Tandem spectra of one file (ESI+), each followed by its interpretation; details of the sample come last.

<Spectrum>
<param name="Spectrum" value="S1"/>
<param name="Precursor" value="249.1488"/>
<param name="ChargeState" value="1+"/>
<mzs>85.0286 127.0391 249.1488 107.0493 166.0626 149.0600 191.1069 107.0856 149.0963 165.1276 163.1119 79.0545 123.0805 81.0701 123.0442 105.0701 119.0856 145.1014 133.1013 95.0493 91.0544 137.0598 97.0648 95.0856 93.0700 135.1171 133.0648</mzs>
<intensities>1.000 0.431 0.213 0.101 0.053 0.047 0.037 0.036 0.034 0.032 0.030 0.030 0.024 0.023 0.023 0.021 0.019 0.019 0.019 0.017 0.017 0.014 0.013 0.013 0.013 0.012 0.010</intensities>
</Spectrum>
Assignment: Composition C15H21O3+; not identified further. Retention 604 s.
Assigned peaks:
249.1488 C15H21O3+ (precursor)
149.0600 C9H9O2+ (C6H12O lost)
127.0391 C6H7O3+ (C9H14 lost)
107.0493 C7H7O+ (C8H14O2 lost)
85.0286 C4H5O2+ (C11H16O lost)

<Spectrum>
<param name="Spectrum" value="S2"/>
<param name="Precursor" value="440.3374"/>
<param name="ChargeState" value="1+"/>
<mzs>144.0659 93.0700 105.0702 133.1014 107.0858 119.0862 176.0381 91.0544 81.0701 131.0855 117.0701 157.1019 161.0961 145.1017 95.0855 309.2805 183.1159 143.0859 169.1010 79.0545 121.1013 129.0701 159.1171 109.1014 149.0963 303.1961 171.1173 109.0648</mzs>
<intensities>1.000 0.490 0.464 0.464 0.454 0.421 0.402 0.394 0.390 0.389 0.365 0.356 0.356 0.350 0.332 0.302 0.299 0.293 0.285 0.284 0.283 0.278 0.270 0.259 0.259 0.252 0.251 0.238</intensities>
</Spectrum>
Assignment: Composition C25H46NO5+; not identified further. Retention 617 s.
Assigned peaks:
171.1173 C13H15+
169.1010 C13H13+
161.0961 C11H13O+
159.1171 C12H15+
157.1019 C12H13+
149.0963 C10H13O+
145.1017 C11H13+
143.0859 C11H11+
133.1014 C10H13+
131.0855 C10H11+
129.0701 C10H9+
121.1013 C9H13+
119.0862 C9H11+
117.0701 C9H9+
109.1014 C8H13+
109.0648 C7H9O+
107.0858 C8H11+
105.0702 C8H9+
95.0855 C7H11+
93.0700 C7H9+
91.0544 C7H7+
81.0701 C6H9+
79.0545 C6H7+

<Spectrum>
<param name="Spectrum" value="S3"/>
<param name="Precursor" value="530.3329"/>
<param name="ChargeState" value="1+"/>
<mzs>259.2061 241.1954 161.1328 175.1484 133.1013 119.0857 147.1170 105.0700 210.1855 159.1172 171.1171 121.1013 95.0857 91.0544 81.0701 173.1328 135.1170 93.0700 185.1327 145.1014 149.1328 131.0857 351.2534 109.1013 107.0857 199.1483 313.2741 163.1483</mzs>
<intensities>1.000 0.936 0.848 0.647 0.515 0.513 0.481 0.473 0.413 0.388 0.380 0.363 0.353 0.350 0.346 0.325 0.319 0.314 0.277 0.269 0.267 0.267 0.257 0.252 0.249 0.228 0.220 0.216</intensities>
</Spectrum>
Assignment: Composition C27H48NO9+; not identified further. Retention 584 s.
Assigned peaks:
351.2534 C21H35O4+ (C6H13NO5 lost)
313.2741 C19H37O3+
259.2061 C18H27O+
241.1954 C18H25+
210.1855 C13H24NO+
199.1483 C15H19+
185.1327 C14H17+
175.1484 C13H19+
173.1328 C13H17+
171.1171 C13H15+
163.1483 C12H19+
161.1328 C12H17+
159.1172 C12H15+
149.1328 C11H17+
147.1170 C11H15+
145.1014 C11H13+
135.1170 C10H15+
133.1013 C10H13+
131.0857 C10H11+
121.1013 C9H13+
119.0857 C9H11+
109.1013 C8H13+
107.0857 C8H11+
105.0700 C8H9+
95.0857 C7H11+
93.0700 C7H9+
91.0544 C7H7+
81.0701 C6H9+

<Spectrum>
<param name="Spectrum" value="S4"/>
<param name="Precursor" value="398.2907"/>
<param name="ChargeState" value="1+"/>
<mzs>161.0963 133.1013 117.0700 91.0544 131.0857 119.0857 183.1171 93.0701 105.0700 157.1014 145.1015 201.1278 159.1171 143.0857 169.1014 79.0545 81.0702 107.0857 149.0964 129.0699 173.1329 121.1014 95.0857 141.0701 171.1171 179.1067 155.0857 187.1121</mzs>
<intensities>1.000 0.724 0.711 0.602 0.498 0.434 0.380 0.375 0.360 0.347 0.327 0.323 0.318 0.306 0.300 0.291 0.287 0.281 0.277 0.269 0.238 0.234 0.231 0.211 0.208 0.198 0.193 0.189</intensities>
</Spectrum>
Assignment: Composition C22H40NO5+; not identified further. Retention 589 s.
Assigned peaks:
201.1278 C14H17O+ (C8H23NO4 lost)
187.1121 C13H15O+
183.1171 C14H15+
179.1067 C11H15O2+
173.1329 C13H17+
171.1171 C13H15+
169.1014 C13H13+
161.0963 C11H13O+
159.1171 C12H15+
157.1014 C12H13+
155.0857 C12H11+
149.0964 C10H13O+
145.1015 C11H13+
143.0857 C11H11+
141.0701 C11H9+
133.1013 C10H13+
131.0857 C10H11+
129.0699 C10H9+
121.1014 C9H13+
119.0857 C9H11+
117.0700 C9H9+
107.0857 C8H11+
105.0700 C8H9+
95.0857 C7H11+
93.0701 C7H9+
91.0544 C7H7+
81.0702 C6H9+
79.0545 C6H7+

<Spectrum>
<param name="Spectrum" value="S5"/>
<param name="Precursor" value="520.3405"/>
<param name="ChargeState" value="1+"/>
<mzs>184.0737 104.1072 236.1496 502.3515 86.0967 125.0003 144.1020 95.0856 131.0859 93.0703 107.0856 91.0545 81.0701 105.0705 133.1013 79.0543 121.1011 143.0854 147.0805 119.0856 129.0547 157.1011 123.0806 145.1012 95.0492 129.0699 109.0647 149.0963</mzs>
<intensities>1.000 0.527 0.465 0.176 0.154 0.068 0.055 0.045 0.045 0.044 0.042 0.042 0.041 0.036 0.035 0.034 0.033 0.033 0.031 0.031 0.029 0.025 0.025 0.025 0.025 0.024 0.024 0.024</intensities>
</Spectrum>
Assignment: lysophosphatidylcholine; LPC 18:2; C26H50NO7P; [M+H]+. Retention 593 s.
Assigned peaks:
184.0737 C5H15NO4P+
144.1020 C7H14NO2+
131.0859 C10H11+
125.0003 C2H6O4P+
107.0856 C8H11+
104.1072 C5H14NO+
95.0856 C7H11+
93.0703 C7H9+
91.0545 C7H7+
86.0967 C5H12N+
81.0701 C6H9+

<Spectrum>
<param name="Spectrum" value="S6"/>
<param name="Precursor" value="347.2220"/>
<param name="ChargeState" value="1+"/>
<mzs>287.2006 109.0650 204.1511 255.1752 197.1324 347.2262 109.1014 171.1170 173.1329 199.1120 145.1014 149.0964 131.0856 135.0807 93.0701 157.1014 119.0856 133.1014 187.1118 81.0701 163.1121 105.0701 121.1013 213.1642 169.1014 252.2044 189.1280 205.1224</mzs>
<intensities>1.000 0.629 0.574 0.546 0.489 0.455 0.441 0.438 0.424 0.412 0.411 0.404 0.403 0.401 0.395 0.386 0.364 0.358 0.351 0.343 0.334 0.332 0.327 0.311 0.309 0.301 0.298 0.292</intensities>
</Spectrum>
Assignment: Likely formula C21H30O4 ([M+H]+, ion C21H31O4+). Retention 611 s.
Assigned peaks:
347.2262 C21H31O4+ (precursor)
287.2006 C19H27O2+ (C2H4O2 lost)
255.1752 C18H23O+ (C3H8O3 lost)
213.1642 C16H21+ (C5H10O4 lost)
205.1224 C13H17O2+ (C8H14O2 lost)
204.1511 C14H20O+•
199.1120 C14H15O+ (C7H16O3 lost)
197.1324 C15H17+ (C6H14O4 lost)
189.1280 C13H17O+ (C8H14O3 lost)
187.1118 C13H15O+ (C8H16O3 lost)
173.1329 C13H17+ (C8H14O4 lost)
171.1170 C13H15+ (C8H16O4 lost)
169.1014 C13H13+ (C8H18O4 lost)
163.1121 C11H15O+ (C10H16O3 lost)
157.1014 C12H13+ (C9H18O4 lost)
149.0964 C10H13O+ (C11H18O3 lost)
145.1014 C11H13+
135.0807 C9H11O+
133.1014 C10H13+
131.0856 C10H11+
121.1013 C9H13+
119.0856 C9H11+
109.1014 C8H13+
109.0650 C7H9O+
105.0701 C8H9+
93.0701 C7H9+
81.0701 C6H9+

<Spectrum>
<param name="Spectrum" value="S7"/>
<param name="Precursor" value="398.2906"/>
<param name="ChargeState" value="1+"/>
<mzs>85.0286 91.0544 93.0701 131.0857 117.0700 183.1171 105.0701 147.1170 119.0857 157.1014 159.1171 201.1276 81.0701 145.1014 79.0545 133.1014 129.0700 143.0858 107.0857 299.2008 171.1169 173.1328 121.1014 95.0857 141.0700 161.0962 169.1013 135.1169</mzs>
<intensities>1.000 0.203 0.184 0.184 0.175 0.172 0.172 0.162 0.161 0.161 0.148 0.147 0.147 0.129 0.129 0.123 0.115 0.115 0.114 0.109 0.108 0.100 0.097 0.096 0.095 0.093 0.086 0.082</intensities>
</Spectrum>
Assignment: Composition C22H40NO5+; not identified further. Retention 583 s.
Assigned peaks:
299.2008 C20H27O2+ (C2H13NO3 lost)
201.1276 C14H17O+ (C8H23NO4 lost)
183.1171 C14H15+
173.1328 C13H17+
171.1169 C13H15+
169.1013 C13H13+
161.0962 C11H13O+
159.1171 C12H15+
157.1014 C12H13+
147.1170 C11H15+
145.1014 C11H13+
143.0858 C11H11+
141.0700 C11H9+
135.1169 C10H15+
133.1014 C10H13+
131.0857 C10H11+
129.0700 C10H9+
121.1014 C9H13+
119.0857 C9H11+
117.0700 C9H9+
107.0857 C8H11+
105.0701 C8H9+
95.0857 C7H11+
93.0701 C7H9+
91.0544 C7H7+
85.0286 C4H5O2+
81.0701 C6H9+
79.0545 C6H7+

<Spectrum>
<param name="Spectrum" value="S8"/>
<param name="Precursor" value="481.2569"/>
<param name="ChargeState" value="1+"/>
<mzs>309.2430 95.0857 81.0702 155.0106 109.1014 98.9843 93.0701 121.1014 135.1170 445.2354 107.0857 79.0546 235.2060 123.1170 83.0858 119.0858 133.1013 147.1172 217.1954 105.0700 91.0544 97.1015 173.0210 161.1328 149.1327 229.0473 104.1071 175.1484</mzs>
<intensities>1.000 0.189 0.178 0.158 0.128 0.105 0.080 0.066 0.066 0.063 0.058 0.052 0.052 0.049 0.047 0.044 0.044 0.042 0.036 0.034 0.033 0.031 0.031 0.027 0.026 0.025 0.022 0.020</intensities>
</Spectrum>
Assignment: Lipid LPG 16:2 (C22H41O9P, [M+H]+); chains and positions are not fixed. Retention 597 s.
Assigned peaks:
445.2354 C22H38O7P+ (2 H2O lost)
309.2430 C19H33O3+ (C3H9O6P lost)
235.2060 C16H27O+
155.0106 C3H8O5P+
147.1172 C11H15+
135.1170 C10H15+
133.1013 C10H13+
123.1170 C9H15+
121.1014 C9H13+
119.0858 C9H11+
109.1014 C8H13+
107.0857 C8H11+
98.9843 H4O4P+
95.0857 C7H11+
93.0701 C7H9+
83.0858 C6H11+
81.0702 C6H9+
79.0546 C6H7+

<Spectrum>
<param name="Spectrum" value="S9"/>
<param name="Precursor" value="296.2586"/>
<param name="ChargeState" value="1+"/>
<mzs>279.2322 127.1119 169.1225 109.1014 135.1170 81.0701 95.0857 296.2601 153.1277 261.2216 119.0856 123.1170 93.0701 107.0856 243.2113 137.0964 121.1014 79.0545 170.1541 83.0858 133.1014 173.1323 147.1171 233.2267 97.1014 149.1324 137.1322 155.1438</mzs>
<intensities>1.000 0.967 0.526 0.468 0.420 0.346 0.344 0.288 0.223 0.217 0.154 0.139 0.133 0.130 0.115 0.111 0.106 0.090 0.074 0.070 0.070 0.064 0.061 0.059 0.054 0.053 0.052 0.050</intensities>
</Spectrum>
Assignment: Composition C18H34NO2+; not identified further. Retention 607 s.
Assigned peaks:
296.2601 C18H34NO2+ (precursor)
279.2322 C18H31O2+ (NH3 lost)
261.2216 C18H29O+ (H2O + NH3 lost)
243.2113 C18H27+ (2 H2O + NH3 lost)
233.2267 C17H29+ (CH5NO2 lost)
170.1541 C10H20NO+ (C8H14O lost)
169.1225 C10H17O2+ (C8H17N lost)
155.1438 C10H19O+ (C8H15NO lost)
153.1277 C10H17O+ (C8H17NO lost)
149.1324 C11H17+ (C7H17NO2 lost)
147.1171 C11H15+ (C7H19NO2 lost)
137.1322 C10H17+ (C8H17NO2 lost)
137.0964 C9H13O+ (C9H21NO lost)
135.1170 C10H15+ (C8H19NO2 lost)
133.1014 C10H13+ (C8H21NO2 lost)
127.1119 C8H15O+ (C10H19NO lost)
123.1170 C9H15+ (C9H19NO2 lost)
121.1014 C9H13+ (C9H21NO2 lost)
119.0856 C9H11+ (C9H23NO2 lost)
109.1014 C8H13+ (C10H21NO2 lost)
107.0856 C8H11+ (C10H23NO2 lost)
97.1014 C7H13+ (C11H21NO2 lost)
95.0857 C7H11+
93.0701 C7H9+
83.0858 C6H11+
81.0701 C6H9+
79.0545 C6H7+

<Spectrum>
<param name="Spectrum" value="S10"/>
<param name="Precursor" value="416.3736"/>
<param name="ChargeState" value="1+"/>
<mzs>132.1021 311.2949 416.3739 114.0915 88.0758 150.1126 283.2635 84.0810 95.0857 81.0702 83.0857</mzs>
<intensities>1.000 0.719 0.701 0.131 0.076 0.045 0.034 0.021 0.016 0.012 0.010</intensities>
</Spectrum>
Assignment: Composition C24H50NO4+; not identified further. Likely class: Fatty Acyls. Retention 621 s.
Assigned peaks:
416.3739 C24H50NO4+ (precursor)
311.2949 C20H39O2+ (C4H11NO2 lost)
150.1126 C6H16NO3+
132.1021 C6H14NO2+
114.0915 C6H12NO+
88.0758 C4H10NO+

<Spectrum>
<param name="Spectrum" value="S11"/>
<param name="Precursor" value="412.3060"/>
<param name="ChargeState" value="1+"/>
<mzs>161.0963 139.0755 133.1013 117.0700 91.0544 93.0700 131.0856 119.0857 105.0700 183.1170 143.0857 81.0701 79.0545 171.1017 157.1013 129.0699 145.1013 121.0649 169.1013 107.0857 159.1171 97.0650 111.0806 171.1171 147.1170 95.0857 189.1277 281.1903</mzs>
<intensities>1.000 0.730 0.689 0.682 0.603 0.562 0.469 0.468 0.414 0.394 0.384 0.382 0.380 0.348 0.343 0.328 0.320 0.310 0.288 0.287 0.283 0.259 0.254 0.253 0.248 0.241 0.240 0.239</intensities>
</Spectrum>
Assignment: Composition C23H42NO5+; not identified further. Retention 623 s.
Assigned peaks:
281.1903 C20H25O+ (C3H17NO4 lost)
189.1277 C13H17O+
183.1170 C14H15+
171.1171 C13H15+
171.1017 C9H15O3+
169.1013 C13H13+
161.0963 C11H13O+
159.1171 C12H15+
157.1013 C12H13+
147.1170 C11H15+
145.1013 C11H13+
143.0857 C11H11+
139.0755 C8H11O2+
133.1013 C10H13+
131.0856 C10H11+
129.0699 C10H9+
121.0649 C8H9O+
119.0857 C9H11+
117.0700 C9H9+
111.0806 C7H11O+
107.0857 C8H11+
105.0700 C8H9+
97.0650 C6H9O+
95.0857 C7H11+
93.0700 C7H9+
91.0544 C7H7+
81.0701 C6H9+
79.0545 C6H7+

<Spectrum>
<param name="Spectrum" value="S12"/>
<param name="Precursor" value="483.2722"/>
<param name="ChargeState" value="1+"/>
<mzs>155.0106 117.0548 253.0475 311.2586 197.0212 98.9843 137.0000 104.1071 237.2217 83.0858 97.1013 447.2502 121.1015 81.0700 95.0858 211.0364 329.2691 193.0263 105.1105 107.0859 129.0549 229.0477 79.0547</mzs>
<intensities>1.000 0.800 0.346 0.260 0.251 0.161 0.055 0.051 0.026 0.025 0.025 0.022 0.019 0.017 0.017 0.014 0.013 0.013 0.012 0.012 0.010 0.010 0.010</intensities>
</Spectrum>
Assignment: Lipid LPG 16:1 (C22H43O9P, [M+H]+); chains and positions are not fixed. Retention 613 s.
Assigned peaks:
311.2586 C19H35O3+ (C3H9O6P lost)
253.0475 C8H14O7P+
197.0212 C5H10O6P+
155.0106 C3H8O5P+
137.0000 C3H6O4P+
117.0548 C5H9O3+
98.9843 H4O4P+

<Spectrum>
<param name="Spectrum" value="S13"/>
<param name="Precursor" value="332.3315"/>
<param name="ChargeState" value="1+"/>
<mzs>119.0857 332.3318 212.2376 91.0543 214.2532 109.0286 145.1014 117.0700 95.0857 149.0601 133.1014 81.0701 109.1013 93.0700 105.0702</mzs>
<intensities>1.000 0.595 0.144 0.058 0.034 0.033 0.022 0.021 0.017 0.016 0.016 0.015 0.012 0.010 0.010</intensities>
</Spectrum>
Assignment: Composition C23H42N+; not identified further. Likely class: Benzene and substituted derivatives. Retention 603 s.
Assigned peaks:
332.3318 C23H42N+ (precursor)
212.2376 C14H30N+ (C9H12 lost)
119.0857 C9H11+
91.0543 C7H7+

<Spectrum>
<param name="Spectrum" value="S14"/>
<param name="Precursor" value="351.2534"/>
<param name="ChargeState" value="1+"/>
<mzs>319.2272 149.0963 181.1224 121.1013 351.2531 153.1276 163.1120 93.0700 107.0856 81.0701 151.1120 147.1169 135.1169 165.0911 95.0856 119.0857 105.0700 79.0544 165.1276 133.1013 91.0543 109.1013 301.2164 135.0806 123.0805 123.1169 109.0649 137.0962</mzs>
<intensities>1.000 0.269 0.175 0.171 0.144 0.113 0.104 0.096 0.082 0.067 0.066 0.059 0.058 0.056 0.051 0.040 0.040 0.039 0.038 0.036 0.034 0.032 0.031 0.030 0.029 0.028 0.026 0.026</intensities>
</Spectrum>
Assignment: Likely formula C21H34O4 ([M+H]+, ion C21H35O4+). Retention 627 s.
Assigned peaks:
351.2531 C21H35O4+ (precursor)
319.2272 C20H31O3+ (CH4O lost)
181.1224 C11H17O2+ (C10H18O2 lost)
165.0911 C10H13O2+ (C11H22O2 lost)
163.1120 C11H15O+ (C10H20O3 lost)
153.1276 C10H17O+ (C11H18O3 lost)
151.1120 C10H15O+
149.0963 C10H13O+
147.1169 C11H15+
135.1169 C10H15+
121.1013 C9H13+
107.0856 C8H11+
95.0856 C7H11+
93.0700 C7H9+
81.0701 C6H9+

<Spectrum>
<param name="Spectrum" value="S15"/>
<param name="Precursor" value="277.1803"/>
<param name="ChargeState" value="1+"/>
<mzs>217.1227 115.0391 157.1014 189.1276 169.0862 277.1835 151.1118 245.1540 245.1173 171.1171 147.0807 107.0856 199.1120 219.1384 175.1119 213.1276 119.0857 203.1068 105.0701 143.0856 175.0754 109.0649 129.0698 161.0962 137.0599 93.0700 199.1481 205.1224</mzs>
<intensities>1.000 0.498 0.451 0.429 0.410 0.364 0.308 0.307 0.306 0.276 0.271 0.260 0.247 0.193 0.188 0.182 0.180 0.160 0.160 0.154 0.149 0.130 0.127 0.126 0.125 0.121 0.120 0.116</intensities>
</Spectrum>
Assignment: Composition C17H25O3+; not identified further. Retention 597 s.
Assigned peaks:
277.1835 C17H25O3+ (precursor)
245.1540 C16H21O2+ (CH4O lost)
219.1384 C14H19O2+ (C3H6O lost)
217.1227 C14H17O2+ (C3H8O lost)
213.1276 C15H17O+ (C2H8O2 lost)
205.1224 C13H17O2+ (C4H8O lost)
203.1068 C13H15O2+ (C4H10O lost)
199.1481 C15H19+ (C2H6O3 lost)
199.1120 C14H15O+ (C3H10O2 lost)
189.1276 C13H17O+ (C4H8O2 lost)
175.1119 C12H15O+ (C5H10O2 lost)
175.0754 C11H11O2+ (C6H14O lost)
171.1171 C13H15+ (C4H10O3 lost)
169.0862 C9H13O3+ (C8H12 lost)
161.0962 C11H13O+ (C6H12O2 lost)
157.1014 C12H13+ (C5H12O3 lost)
151.1118 C10H15O+ (C7H10O2 lost)
147.0807 C10H11O+ (C7H14O2 lost)
143.0856 C11H11+ (C6H14O3 lost)
137.0599 C8H9O2+ (C9H16O lost)
129.0698 C10H9+ (C7H16O3 lost)
119.0857 C9H11+ (C8H14O3 lost)
115.0391 C5H7O3+ (C12H18 lost)
109.0649 C7H9O+ (C10H16O2 lost)
107.0856 C8H11+ (C9H14O3 lost)
105.0701 C8H9+ (C9H16O3 lost)
93.0700 C7H9+ (C10H16O3 lost)

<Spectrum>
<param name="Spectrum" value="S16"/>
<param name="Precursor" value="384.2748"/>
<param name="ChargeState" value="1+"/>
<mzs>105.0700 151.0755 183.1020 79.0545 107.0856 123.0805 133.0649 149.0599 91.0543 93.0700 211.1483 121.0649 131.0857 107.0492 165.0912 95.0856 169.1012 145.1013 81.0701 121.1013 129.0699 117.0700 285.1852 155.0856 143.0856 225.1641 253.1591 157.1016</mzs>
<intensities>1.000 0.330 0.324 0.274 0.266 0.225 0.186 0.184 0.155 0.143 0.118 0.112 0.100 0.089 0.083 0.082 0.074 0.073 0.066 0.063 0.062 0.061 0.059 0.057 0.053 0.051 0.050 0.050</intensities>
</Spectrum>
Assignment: Composition C21H38NO5+; not identified further. Retention 598 s.
Assigned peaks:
285.1852 C19H25O2+ (C2H13NO3 lost)
253.1591 C18H21O+ (C3H17NO4 lost)
211.1483 C16H19+ (C5H19NO5 lost)
183.1020 C10H15O3+
169.1012 C13H13+
165.0912 C10H13O2+
157.1016 C12H13+
155.0856 C12H11+
151.0755 C9H11O2+
149.0599 C9H9O2+
145.1013 C11H13+
143.0856 C11H11+
133.0649 C9H9O+
131.0857 C10H11+
129.0699 C10H9+
123.0805 C8H11O+
121.1013 C9H13+
121.0649 C8H9O+
117.0700 C9H9+
107.0856 C8H11+
107.0492 C7H7O+
105.0700 C8H9+
95.0856 C7H11+
93.0700 C7H9+
91.0543 C7H7+
81.0701 C6H9+
79.0545 C6H7+

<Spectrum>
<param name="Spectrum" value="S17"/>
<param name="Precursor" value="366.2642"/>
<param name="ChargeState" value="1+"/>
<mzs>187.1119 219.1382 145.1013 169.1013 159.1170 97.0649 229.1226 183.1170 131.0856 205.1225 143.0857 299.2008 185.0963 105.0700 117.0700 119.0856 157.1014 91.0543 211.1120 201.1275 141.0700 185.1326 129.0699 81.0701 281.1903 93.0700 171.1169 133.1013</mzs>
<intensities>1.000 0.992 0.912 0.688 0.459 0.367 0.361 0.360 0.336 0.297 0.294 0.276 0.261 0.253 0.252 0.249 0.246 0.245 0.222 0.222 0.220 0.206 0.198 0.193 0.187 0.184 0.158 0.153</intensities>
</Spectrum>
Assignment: Likely formula C21H32O4 ([M+NH4]+, ion C21H36NO4+). Retention 599 s.
Assigned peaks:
299.2008 C20H27O2+ (CH9NO2 lost)
281.1903 C20H25O+ (CH11NO3 lost)
219.1382 C14H19O2+ (C7H17NO2 lost)
205.1225 C13H17O2+ (C8H19NO2 lost)
201.1275 C14H17O+ (C7H19NO3 lost)
187.1119 C13H15O+ (C8H21NO3 lost)
185.1326 C14H17+ (C7H19NO4 lost)
185.0963 C13H13O+ (C8H23NO3 lost)
183.1170 C14H15+ (C7H21NO4 lost)
171.1169 C13H15+ (C8H21NO4 lost)
169.1013 C13H13+ (C8H23NO4 lost)
159.1170 C12H15+
157.1014 C12H13+
145.1013 C11H13+
143.0857 C11H11+
141.0700 C11H9+
133.1013 C10H13+
131.0856 C10H11+
129.0699 C10H9+
119.0856 C9H11+
117.0700 C9H9+
105.0700 C8H9+
97.0649 C6H9O+
93.0700 C7H9+
91.0543 C7H7+
81.0701 C6H9+

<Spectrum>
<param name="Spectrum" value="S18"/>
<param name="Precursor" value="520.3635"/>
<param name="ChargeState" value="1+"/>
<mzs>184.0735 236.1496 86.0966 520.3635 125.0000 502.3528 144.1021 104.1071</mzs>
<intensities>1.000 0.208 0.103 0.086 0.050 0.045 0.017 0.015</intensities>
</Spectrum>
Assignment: Fragments are those of a lyso-DGTS or lyso-DGTA betaine lipid. Mass fits LDGTS 20:5, C30H49NO6, as [M+H]+. Retention 587 s.
Assigned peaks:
520.3635 C30H50NO6+ (precursor)
502.3528 C30H48NO5+ (H2O lost)
236.1496 C10H22NO5+

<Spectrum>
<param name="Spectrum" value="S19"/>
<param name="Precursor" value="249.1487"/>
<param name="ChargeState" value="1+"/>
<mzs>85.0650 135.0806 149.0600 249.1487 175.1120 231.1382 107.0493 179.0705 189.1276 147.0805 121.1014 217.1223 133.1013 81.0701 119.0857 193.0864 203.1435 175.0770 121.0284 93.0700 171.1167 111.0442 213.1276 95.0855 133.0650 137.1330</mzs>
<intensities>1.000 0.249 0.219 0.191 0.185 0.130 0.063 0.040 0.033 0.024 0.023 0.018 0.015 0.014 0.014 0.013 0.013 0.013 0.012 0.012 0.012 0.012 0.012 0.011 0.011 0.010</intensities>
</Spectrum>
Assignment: Composition C15H21O3+; not identified further. Retention 581 s.
Assigned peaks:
249.1487 C15H21O3+ (precursor)
231.1382 C15H19O2+ (H2O lost)
179.0705 C10H11O3+ (C5H10 lost)
175.1120 C12H15O+ (C3H6O2 lost)
149.0600 C9H9O2+ (C6H12O lost)
135.0806 C9H11O+ (C6H10O2 lost)
107.0493 C7H7O+ (C8H14O2 lost)
85.0650 C5H9O+ (C10H12O2 lost)

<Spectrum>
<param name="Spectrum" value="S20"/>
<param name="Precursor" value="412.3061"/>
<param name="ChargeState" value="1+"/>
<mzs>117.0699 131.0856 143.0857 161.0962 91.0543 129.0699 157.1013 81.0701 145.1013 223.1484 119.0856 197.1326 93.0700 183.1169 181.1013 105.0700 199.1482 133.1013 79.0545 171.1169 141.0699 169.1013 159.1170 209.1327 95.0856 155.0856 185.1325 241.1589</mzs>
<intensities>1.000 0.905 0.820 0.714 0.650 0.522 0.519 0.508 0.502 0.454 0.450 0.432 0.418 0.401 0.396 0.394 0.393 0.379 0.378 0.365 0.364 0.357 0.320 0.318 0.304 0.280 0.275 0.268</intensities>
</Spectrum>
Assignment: Composition C23H42NO5+; not identified further. Retention 617 s.
Assigned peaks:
223.1484 C17H19+ (C6H23NO5 lost)
209.1327 C16H17+
199.1482 C15H19+
197.1326 C15H17+
185.1325 C14H17+
183.1169 C14H15+
181.1013 C14H13+
171.1169 C13H15+
169.1013 C13H13+
161.0962 C11H13O+
159.1170 C12H15+
157.1013 C12H13+
155.0856 C12H11+
145.1013 C11H13+
143.0857 C11H11+
141.0699 C11H9+
133.1013 C10H13+
131.0856 C10H11+
129.0699 C10H9+
119.0856 C9H11+
117.0699 C9H9+
105.0700 C8H9+
95.0856 C7H11+
93.0700 C7H9+
91.0543 C7H7+
81.0701 C6H9+
79.0545 C6H7+

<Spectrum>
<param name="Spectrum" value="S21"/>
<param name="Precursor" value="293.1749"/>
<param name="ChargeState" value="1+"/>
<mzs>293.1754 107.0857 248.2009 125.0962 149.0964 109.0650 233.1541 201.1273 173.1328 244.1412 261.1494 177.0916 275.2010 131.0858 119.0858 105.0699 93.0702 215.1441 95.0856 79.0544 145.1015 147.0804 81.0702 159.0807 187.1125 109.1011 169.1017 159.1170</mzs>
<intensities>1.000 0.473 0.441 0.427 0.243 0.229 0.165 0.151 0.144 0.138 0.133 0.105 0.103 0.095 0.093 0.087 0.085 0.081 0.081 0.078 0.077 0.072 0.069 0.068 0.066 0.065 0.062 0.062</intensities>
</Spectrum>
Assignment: Composition C17H25O4+; not identified further. Retention 581 s.
Assigned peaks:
293.1754 C17H25O4+ (precursor)
261.1494 C16H21O3+ (CH4O lost)
233.1541 C15H21O2+ (C2H4O2 lost)
215.1441 C15H19O+ (C2H6O3 lost)
201.1273 C14H17O+ (C3H8O3 lost)
187.1125 C13H15O+ (C4H10O3 lost)
177.0916 C11H13O2+ (C6H12O2 lost)
173.1328 C13H17+ (C4H8O4 lost)
159.1170 C12H15+ (C5H10O4 lost)
159.0807 C11H11O+ (C6H14O3 lost)
149.0964 C10H13O+ (C7H12O3 lost)
147.0804 C10H11O+ (C7H14O3 lost)
145.1015 C11H13+ (C6H12O4 lost)
131.0858 C10H11+ (C7H14O4 lost)
125.0962 C8H13O+ (C9H12O3 lost)
119.0858 C9H11+ (C8H14O4 lost)
109.1011 C8H13+ (C9H12O4 lost)
109.0650 C7H9O+ (C10H16O3 lost)
107.0857 C8H11+ (C9H14O4 lost)
105.0699 C8H9+ (C9H16O4 lost)
95.0856 C7H11+ (C10H14O4 lost)
93.0702 C7H9+
81.0702 C6H9+
79.0544 C6H7+

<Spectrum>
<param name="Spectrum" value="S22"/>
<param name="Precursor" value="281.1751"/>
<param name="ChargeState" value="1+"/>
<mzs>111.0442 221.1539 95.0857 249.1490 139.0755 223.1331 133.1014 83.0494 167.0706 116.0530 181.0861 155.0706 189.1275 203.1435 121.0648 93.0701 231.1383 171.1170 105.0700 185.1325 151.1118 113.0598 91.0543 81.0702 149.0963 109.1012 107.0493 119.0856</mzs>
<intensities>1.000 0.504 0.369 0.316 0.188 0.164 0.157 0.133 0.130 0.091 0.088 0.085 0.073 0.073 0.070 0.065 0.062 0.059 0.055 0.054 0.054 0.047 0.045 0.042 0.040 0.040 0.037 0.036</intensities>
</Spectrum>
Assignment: Likely formula C16H24O4 ([M+H]+, ion C16H25O4+). Retention 584 s.
Assigned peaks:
249.1490 C15H21O3+ (CH4O lost)
231.1383 C15H19O2+ (CH6O2 lost)
223.1331 C13H19O3+ (C3H6O lost)
221.1539 C14H21O2+ (C2H4O2 lost)
203.1435 C14H19O+ (C2H6O3 lost)
189.1275 C13H17O+ (C3H8O3 lost)
185.1325 C14H17+ (C2H8O4 lost)
181.0861 C10H13O3+ (C6H12O lost)
171.1170 C13H15+ (C3H10O4 lost)
167.0706 C9H11O3+ (C7H14O lost)
155.0706 C8H11O3+ (C8H14O lost)
151.1118 C10H15O+ (C6H10O3 lost)
149.0963 C10H13O+ (C6H12O3 lost)
139.0755 C8H11O2+ (C8H14O2 lost)
133.1014 C10H13+ (C6H12O4 lost)
121.0648 C8H9O+ (C8H16O3 lost)
113.0598 C6H9O2+ (C10H16O2 lost)
111.0442 C6H7O2+ (C10H18O2 lost)
105.0700 C8H9+ (C8H16O4 lost)
95.0857 C7H11+ (C9H14O4 lost)
93.0701 C7H9+ (C9H16O4 lost)
91.0543 C7H7+ (C9H18O4 lost)
83.0494 C5H7O+ (C11H18O3 lost)
81.0702 C6H9+

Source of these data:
Source given for the study: Ocean Environmental Samples
Acquired on: Q Exactive
Method: Q Exactive
Project: 220420 EcoHABMBARI0421 EnvMetabOrbi
